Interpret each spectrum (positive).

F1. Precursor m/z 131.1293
[60.056, 308]
[71.930, 57]
[72.081, 1000] C4H10N+ from *CCCCN
[97.076, 64]
[107.951, 54]
[114.103, 239] C5H12N3+ (loss of NH3)
[125.961, 54]
[131.129, 143] C5H15N4+ precursor
Best structure, with high confidence: Agmatine, N=C(N)NCCCCN (C5H14N4, [M+H]+). Likely class: Organonitrogen compounds. It comes off at 64 s.
Candidates for C5H14N4 [M+H]+, with the chance of each: Agmatine, N=C(N)NCCCCN, p=0.94; other, p=0.06

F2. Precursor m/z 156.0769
[83.061, 115] C4H7N2+ from *Cc1cnc[nH]1
[93.045, 67] C5H5N2+ (loss of CH5NO2)
[95.060, 71] C5H7N2+ (loss of CH3NO2)
[110.071, 1000] C5H8N3+ histidine immonium
[156.077, 208] C6H10N3O2+ precursor
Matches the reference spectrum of histidine. Formula C6H9N3O2, ion [M+H]+, structure NC(Cc1cnc[nH]1)C(=O)O. Compound class: Organic acids and derivatives > Carboxylic acids and derivatives. It comes off at 78 s.

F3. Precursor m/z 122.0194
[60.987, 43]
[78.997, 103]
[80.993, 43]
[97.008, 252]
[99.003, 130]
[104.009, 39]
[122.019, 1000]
No annotation. It comes off at 50 s.

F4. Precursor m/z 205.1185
[84.081, 1000] C5H10N+ (loss of C3H7NO4)
[114.092, 70]
[130.087, 356] C6H12NO2+ (loss of C2H5NO2)
[142.087, 478] C7H12NO2+ (loss of CH5NO2)
[188.092, 214] C8H14NO4+ (loss of NH3)
[205.119, 320] C8H17N2O4+ precursor
CML - carboxymethyl lysine, C8H16N2O4, [M+H]+, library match (level 2). SMILES C(=O)(O)C(N)CCCCNCC(=O)O. Belongs to Organic acids and derivatives / Carboxylic acids and derivatives. It comes off at 78 s.

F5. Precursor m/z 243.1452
[84.081, 143] C5H10N+ (loss of C5H9N3O3)
[139.087, 492] C7H11N2O+ (loss of C3H8N2O2)
[167.081, 79] C8H11N2O2+ (loss of C2H8N2O)
[209.092, 286]
[226.119, 292] C10H16N3O3+ (loss of NH3)
[243.146, 1000] C10H19N4O3+ precursor
Ion C10H19N4O3+, likely [M+H]+ of C10H18N4O3; structure open. It comes off at 79 s.

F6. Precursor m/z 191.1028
[55.055, 43] C4H7+ (loss of C3H8N2O4)
[56.050, 33]
[70.065, 40]
[82.065, 420] C5H8N+ (loss of C2H7NO4)
[84.081, 87] C5H10N+ (loss of C2H5NO4)
[88.040, 36]
[128.071, 1000] C6H10NO2+ (loss of CH5NO2)
[134.045, 123]
[173.092, 115] C7H13N2O3+ (loss of H2O)
[174.076, 80] C7H12NO4+ (loss of NH3)
[191.103, 255] C7H15N2O4+ precursor
Neutral formula C7H14N2O4 ([M+H]+); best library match 2,6-diaminopimelic acid, SMILES NC(CCCC(N)C(=O)O)C(=O)O. Compound class: Organic acids and derivatives / Carboxylic acids and derivatives. It comes off at 77 s.

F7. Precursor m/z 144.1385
[57.935, 19]
[58.066, 98] C3H8N+ (loss of C5H10O)
[58.943, 40]
[59.061, 33]
[72.081, 193] C4H10N+ (loss of C4H8O)
[74.097, 53] C4H12N+ (loss of C4H6O)
[84.960, 168]
[98.097, 91] C6H12N+ (loss of C2H6O)
[100.112, 177] C6H14N+ (loss of C2H4O)
[102.970, 42]
[116.972, 164]
[117.980, 72]
[120.981, 39]
[144.139, 1000] C8H18NO+ precursor
Ion formula C8H18NO+; adduct and structure open. It comes off at 30 s.

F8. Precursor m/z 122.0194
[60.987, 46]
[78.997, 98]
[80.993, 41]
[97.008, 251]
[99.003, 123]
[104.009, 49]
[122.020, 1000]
No confident match or formula. It comes off at 41 s.

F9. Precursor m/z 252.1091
[81.045, 36] C4H5N2+ (loss of C6H9N3O3)
[103.983, 33]
[110.071, 179] C5H8N3+ (loss of C5H6N2O3)
[165.078, 135] C7H9N4O+ (loss of C3H5NO2)
[189.078, 61] C9H9N4O+ (loss of CH5NO2)
[190.061, 300] C9H8N3O2+ (loss of CH6N2O)
[193.073, 34] C8H9N4O2+ (loss of C2H5NO)
[196.123, 26]
[205.840, 34]
[235.083, 463] C10H11N4O3+ (loss of NH3)
[243.884, 26]
[252.110, 1000] C10H14N5O3+ precursor
Ion C10H14N5O3+, likely [M+H]+ of C10H13N5O3; structure open. Likely class: Carboxylic acids and derivatives. It comes off at 80 s.
Candidates, with the chance of each: NC(=O)CC1NC(=O)C(Cc2cnc[nH]2)NC1=O as [M+H]+ (in silico), p=0.20; Asparaginyl-Histidine, NC(=O)CC(N)C(=O)NC(Cc1c[nH]cn1)C(=O)O as [M+H-H2O]+, p=0.04; other, p=0.76

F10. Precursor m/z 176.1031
[70.065, 935] C4H8N+ (loss of C2H6N2O3)
[113.071, 553] C5H9N2O+ (loss of CH5NO2)
[114.055, 81] C5H8NO2+ (loss of CH6N2O)
[115.087, 124] C5H11N2O+ (loss of CH3NO2)
[116.071, 59] C5H10NO2+ from *CCCC(N)C(=O)O
[159.077, 1000] C6H11N2O3+ (loss of NH3)
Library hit: Citrulline; C6H13N3O3; [M+H]+; C(N)(=O)NCCCC(N)C(=O)O. Compound class: Organic acids and derivatives / Carboxylic acids and derivatives. It comes off at 81 s.

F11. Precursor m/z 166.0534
[56.050, 363] C3H6N+ (loss of C2H6O3S)
[74.024, 1000] C2H4NO2+ (loss of C3H8OS)
[74.060, 46] C3H8NO+ (loss of C2H4O2S)
[75.027, 223]
[102.055, 184] C4H8NO2+ from *CCC(N)C(=O)O
[149.027, 165] C5H9O3S+ (loss of NH3)
[166.053, 146] C5H12NO3S+ precursor
Putatively Methionine sulfoxide (C5H11NO3S, [M+H]+): C[S+]([O-])CCC(N)C(=O)O. Belongs to Organic acids and derivatives > Carboxylic acids and derivatives. It comes off at 82 s.

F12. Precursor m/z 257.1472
[74.097, 171] C4H12N+ (loss of C6H10NNaO4)
[140.068, 1000] C5H11NNaO2+ (loss of C5H11NO2)
[257.147, 294] C10H22N2NaO4+ precursor
Ion formula C10H22N2NaO4+; adduct and structure open. Likely class: Carboxylic acids and derivatives. It comes off at 83 s.

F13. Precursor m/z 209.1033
[81.045, 13]
[82.053, 122]
[83.061, 22] C4H7N2+ (loss of C5H6N2O2)
[95.061, 21] C5H7N2+ (loss of C4H6N2O2)
[110.072, 406] C5H8N3+ (loss of C4H5NO2)
[136.087, 114] C7H10N3+ (loss of C2H3NO2)
[164.082, 20] C8H10N3O+ (loss of CH3NO)
[166.061, 58] C7H8N3O2+ (loss of C2H5N)
[181.109, 132] C8H13N4O+ (loss of CO)
[192.077, 20] C9H10N3O2+ (loss of NH3)
[209.104, 1000] C9H13N4O2+ precursor
Ion formula C9H13N4O2+; adduct and structure open. Likely class: Carboxylic acids and derivatives. It comes off at 88 s.

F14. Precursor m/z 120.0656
[56.050, 667] C3H6N+ (loss of CH2O2 + H2O)
[57.034, 50] C3H5O+ (loss of CH5NO2)
[74.060, 1000] C3H8NO+ (loss of CH2O2)
[84.045, 47] C4H6NO+ (loss of 2 H2O)
[102.055, 222] C4H8NO2+ (loss of H2O)
[120.066, 51] C4H10NO3+ precursor
Ion C4H10NO3+, likely [M+H]+ of C4H9NO3; structure open. Likely class: Carboxylic acids and derivatives. It comes off at 80 s.
Candidates for C4H9NO3 [M+H]+, with the chance of each: threonine, CC(O)C(N)C(=O)O, p=0.16; other, p=0.84

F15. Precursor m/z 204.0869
[80.050, 34]
[81.034, 40] C5H5O+ (loss of C3H9NO4)
[84.045, 238] C4H6NO+ (loss of C4H8O4)
[96.044, 182] C5H6NO+ (loss of C3H8O4)
[97.029, 88] C5H5O2+ (loss of C3H9NO3)
[98.060, 121] C5H8NO+ (loss of C3H6O4)
[109.029, 49] C6H5O2+ (loss of C2H9NO3)
[126.055, 369] C6H8NO2+ (loss of C2H6O3)
[138.055, 1000] C7H8NO2+ (loss of CH6O3)
[144.066, 319] C6H10NO3+ (loss of C2H4O2)
[168.066, 175] C8H10NO3+ (loss of 2 H2O)
[186.077, 123] C8H12NO4+ (loss of H2O)
[204.087, 110] C8H14NO5+ precursor
C8H15NO6, seen as [M+H-H2O]+. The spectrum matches N-acetylglucosamine, CC(=O)NC1C(O)OC(CO)C(O)C1O (MSI level 2). The spectrum does not separate it from N-Acetyl-D-Mannosamine (CC(O)=NC(C=O)C(O)C(O)C(O)CO). Class: Organic oxygen compounds / Organooxygen compounds. It comes off at 88 s.

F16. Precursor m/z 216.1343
[60.045, 64] C2H6NO+ (loss of C7H12N2O2)
[70.029, 33] C3H4NO+ (loss of C6H14N2O2)
[84.081, 277] C5H10N+ (loss of C4H8N2O3)
[85.040, 265] C3H5N2O+ (loss of C6H13NO2)
[112.076, 26]
[115.051, 139] C4H7N2O2+ (loss of C5H11NO)
[126.091, 60] C7H12NO+ (loss of C2H6N2O2)
[129.102, 27]
[143.045, 32] C5H7N2O3+ (loss of C4H11N)
[169.097, 29]
[171.113, 30] C8H15N2O2+ (loss of CH3NO)
[181.097, 75] C9H13N2O2+ (loss of H2O + NH3)
[199.108, 746] C9H15N2O3+ (loss of NH3)
[216.135, 1000] C9H18N3O3+ precursor
Ion formula C9H18N3O3+; adduct and structure open. Likely class: Carboxylic acids and derivatives. It comes off at 80 s.

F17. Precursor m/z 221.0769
[60.045, 1000] C2H6NO+ (loss of C5H7NO5)
[70.029, 392] C3H4NO+ (loss of C4H9NO5)
[74.024, 459] C2H4NO2+ (loss of C5H9NO4)
[84.045, 76] C4H6NO+ (loss of C3H7NO5)
[88.039, 152] C3H6NO2+ (loss of C4H7NO4)
[104.107, 201]
[106.050, 670] C3H8NO3+ (loss of C4H5NO3)
[130.050, 377] C5H8NO3+ (loss of C2H5NO3)
[134.045, 81] C4H8NO4+ (loss of C3H5NO2)
[157.899, 46]
[175.071, 271] C6H11N2O4+ (loss of CH2O2)
[186.040, 72] C7H8NO5+ (loss of H2O + NH3)
[203.066, 434] C7H11N2O5+ (loss of H2O)
[221.077, 391] C7H13N2O6+ precursor
Ion C7H13N2O6+, likely [M+H]+ of C7H12N2O6; structure open. It comes off at 80 s.
Candidates for C7H12N2O6 [M+H]+, with the chance of each: beta-Aspartylserine, NC(CC(=O)NC(CO)C(=O)O)C(=O)O, p=0.37; Asp-Ser, NC(CC(=O)O)C(=O)NC(CO)C(=O)O, p=0.04; other, p=0.59

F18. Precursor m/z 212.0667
[80.050, 129] C5H6N+ (loss of C3H4N2O4)
[95.061, 119] C5H7N2+ (loss of C3H3NO4)
[103.992, 60]
[105.045, 273] C6H5N2+ (loss of C2H5NO4)
[107.061, 667] C6H7N2+ (loss of C2H3NO4)
[108.056, 209] C5H6N3+ (loss of C3H4O4)
[120.056, 333] C6H6N3+ (loss of C2H4O4)
[122.071, 114] C6H8N3+ (loss of C2H2O4)
[133.040, 294] C7H5N2O+ (loss of CH5NO3)
[150.066, 1000] C7H8N3O+ (loss of CH2O3)
[151.050, 122] C7H7N2O2+ (loss of CH3NO2)
[166.062, 428] C7H8N3O2+ (loss of CH2O2)
[168.077, 479] C7H10N3O2+ (loss of CO2)
[212.067, 449] C8H10N3O4+ precursor
Ion C8H10N3O4+, likely [M+H]+ of C8H9N3O4; structure open. It comes off at 78 s.
Candidates for C8H9N3O4 [M+H]+, with the chance of each: O=C(O)C1Cc2[nH]cnc2C(C(=O)O)N1, p=0.23; O=C(O)C1Cc2nc[nH]c2CN1C(=O)O, p=0.03; other, p=0.74

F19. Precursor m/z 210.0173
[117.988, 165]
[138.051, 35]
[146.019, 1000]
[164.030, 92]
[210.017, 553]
Not annotated. It comes off at 83 s.

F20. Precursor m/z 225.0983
[60.045, 32] C2H6NO+ (loss of C7H7N3O2)
[81.045, 47] C4H5N2+ (loss of C5H8N2O3)
[82.053, 162]
[99.055, 35] C4H7N2O+ (loss of C5H6N2O2)
[110.071, 318] C5H8N3+ (loss of C4H5NO3)
[122.072, 97] C6H8N3+ (loss of C3H5NO3)
[134.072, 41] C7H8N3+ (loss of C2H5NO3)
[152.082, 57] C7H10N3O+ (loss of C2H3NO2)
[167.093, 53] C7H11N4O+ (loss of C2H2O2)
[179.093, 100] C8H11N4O+ (loss of CH2O2)
[195.088, 79] C8H11N4O2+ (loss of CH2O)
[197.103, 47] C8H13N4O2+ (loss of CO)
[207.088, 101] C9H11N4O2+ (loss of H2O)
[225.099, 1000] C9H13N4O3+ precursor
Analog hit: Ser-His | NC(CO)C(=O)NC(Cc1cnc[nH]1)C(=O)O | [M+H]+ | delta -18.0106 | -H2O. (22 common, 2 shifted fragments) That gives C9H13N4O3+. Treat the relationship as a lead only. It comes off at 79 s.

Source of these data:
Organism: Camellia sinensis
Mass spectrometer: Thermo Q-Exactive Focus
Material: dark tea leaves
Title: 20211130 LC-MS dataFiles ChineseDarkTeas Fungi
